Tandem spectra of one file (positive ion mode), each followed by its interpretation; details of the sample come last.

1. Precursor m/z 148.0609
84.0454: 100 = C4H6NO+
84.0827: 19
85.0298: 5 = C4H5O2+
87.0462: 3
98.9752: 9
102.0547: 8 = C4H8NO2+
120.9555: 5
138.9654: 11
Call: glutamic acid, NC(CCC(=O)O)C(=O)O; C5H9NO4, [M+H]+. No standard was run. Elutes at 0.2 min.
Chance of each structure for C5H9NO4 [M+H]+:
glutamic acid, NC(CCC(=O)O)C(=O)O (0.96)
other (0.04)

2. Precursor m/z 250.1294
84.0822: 12 = C5H10N+
87.0320: 8
114.0923: 14 = C6H12NO+
131.0590: 15
136.9319: 8
153.0409: 16 = C4H9O6+
168.1028: 36 = C9H14NO2+
186.1131: 100 = C9H16NO3+
214.1085: 18 = C10H16NO4+
232.1181: 12 = C10H18NO5+
Call: Ion C10H20NO6+, likely [M+H]+ of C10H19NO6; structure open. Elutes at 0.3 min.
Chance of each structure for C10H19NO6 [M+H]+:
CC(C)C(NCC(=O)C(O)C(O)CO)C(=O)O (0.30)
O=C(O)CCCCNCC1(O)OCC(O)C1O (0.08)
other (0.62)

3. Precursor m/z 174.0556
128.0504: 100 = C9H6N+
129.0513: 14
146.0605: 47 = C9H8NO+
147.0632: 4
Call: The ion is C10H8NO2+. Elutes at 1.4 min.
Chance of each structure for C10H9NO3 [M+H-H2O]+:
(2-oxo-2,3-dihydro-1H-indol-3-yl)acetic acid, O=C(O)CC1C(O)=Nc2ccccc21 (0.30)
other (0.70)

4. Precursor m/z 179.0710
79.0548: 18 = C6H7+
91.0556: 32 = C7H7+
94.0417: 19
103.0550: 42 = C8H7+
105.0705: 81 = C8H9+
107.0510: 30 = C7H7O+
109.0652: 29 = C7H9O+
121.0641: 23 = C8H9O+
133.0650: 44 = C9H9O+
149.0603: 100 = C9H9O2+
Call: The ion is C10H11O3+. Elutes at 2.5 min.

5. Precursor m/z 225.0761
103.0545: 4 = C8H7+
105.0703: 18 = C8H9+
109.0658: 6 = C7H9O+
121.0651: 7 = C8H9O+
133.0656: 56 = C9H9O+
137.0593: 10 = C8H9O2+
149.0607: 100 = C9H9O2+
150.0635: 6
161.0599: 24 = C10H9O2+
179.0693: 11
Call: Ion C11H13O5+, likely [M+H]+ of C11H12O5; structure open. Elutes at 2.5 min.

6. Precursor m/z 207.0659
103.0539: 10 = C8H7+
105.0713: 15 = C8H9+
107.0499: 8 = C7H7O+
109.0654: 7 = C7H9O+
133.0652: 49 = C9H9O+
149.0606: 33 = C9H9O2+
161.0599: 100 = C10H9O2+
162.0649: 9
177.0522: 5
207.0635: 4
Call: Ion C11H11O4+, likely [M+H]+ of C11H10O4; structure open. Elutes at 2.5 min.

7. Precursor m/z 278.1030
160.0396: 26 = C9H6NO2+
178.0499: 100 = C9H8NO3+
179.0545: 6
190.0504: 63 = C10H8NO3+
191.0571: 6
218.0841: 12 = C12H12NO3+
232.0256: 6
232.0983: 47 = C13H14NO3+
233.0972: 9
260.0927: 33 = C14H14NO4+
Call: Ion C14H16NO5+, likely [M+H]+ of C14H15NO5; structure open. Elutes at 3.0 min.

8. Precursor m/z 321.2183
120.0818: 82 = C8H10N+
122.0609: 18 = C7H8NO+
137.0615: 37 = C8H9O2+
146.0603: 98 = C9H8NO+
147.0630: 16
164.0709: 15 = C9H10NO2+
166.0869: 38 = C9H12NO2+
192.0634: 14
204.1398: 12 = C13H18NO+
321.2186: 100 = C18H29N2O3+ (precursor)
Call: Tentative composition C18H29N2O3+. Elutes at 3.2 min.
Chance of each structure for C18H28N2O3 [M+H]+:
2-(octylcarbamoylamino)-3-phenylpropanoic acid, CCCCCCCCNC(=O)NC(Cc1ccccc1)C(=O)O (0.06)
NCCCCCCCCC(=O)NC(Cc1ccccc1)C(=O)O (in silico) (0.04)
other (0.90)

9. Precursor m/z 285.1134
107.0493: 24 = C7H7O+
144.0572: 21
145.0652: 24 = C10H9O+
191.0866: 38 = C15H11+
209.0962: 19 = C15H13O+
219.0823: 47 = C16H11O+
220.0853: 23
237.0919: 100 = C16H13O2+
238.0929: 19
247.0784: 19
Call: The ion is C17H17O4+. Elutes at 3.5 min.
Chance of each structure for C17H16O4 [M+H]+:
OCC1OC(c2ccc(O)cc2)C=C1c1ccc(O)cc1 (0.10)
4-[(4-hydroxyphenyl)-bis(oxiran-2-yl)methyl]phenol, Oc1ccc(C(c2ccc(O)cc2)(C2CO2)C2CO2)cc1 (0.04)
other (0.86)

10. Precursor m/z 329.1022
107.0501: 13 = C7H7O+
145.0656: 13 = C10H9O+
219.0807: 26 = C16H11O+
221.0954: 13 = C16H13O+
237.0912: 42 = C16H13O2+
247.0757: 100 = C17H11O2+
248.0793: 21
263.0718: 13 = C17H11O3+
265.0864: 39 = C17H13O3+
267.1034: 10 = C17H15O3+
Call: Ion C18H17O6+, likely [M+H]+ of C18H16O6; structure open. Elutes at 3.6 min.

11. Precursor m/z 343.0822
175.0393: 4
199.0763: 4
211.0780: 11 = C14H11O2+
227.0704: 10 = C14H11O3+
255.0656: 27 = C15H11O4+
256.0693: 4
281.0455: 5 = C16H9O5+
283.0607: 100 = C16H11O5+
284.0640: 16
325.0712: 5 = C18H13O6+
Call: Ion C18H15O7+, likely [M+H]+ of C18H14O7; structure open. Elutes at 3.6 min.

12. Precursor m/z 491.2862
70.0670: 6
136.0762: 39 = C8H10NO+
137.0807: 3
183.1497: 11 = C10H19N2O+
225.0934: 5 = C15H13O2+
229.1556: 100 = C11H21N2O3+
230.1586: 12
235.1456: 12 = C13H19N2O2+
241.1261: 4
263.1382: 6
Call: The ion is C25H39N4O6+. Elutes at 3.6 min.

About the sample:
Sample origin: Ceratotherium simum simum
Mass spectrometer: maXis
Study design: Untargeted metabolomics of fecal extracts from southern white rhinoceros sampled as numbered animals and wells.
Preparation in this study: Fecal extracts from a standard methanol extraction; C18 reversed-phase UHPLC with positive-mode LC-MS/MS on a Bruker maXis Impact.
Sample: method: C18 RP-UHPLC, positive mode, Bruker maXis Impact; material: feces; extract: methanol
Title: SD Zoo - TheWilds - Maxis
Tags: Rhino, fecal
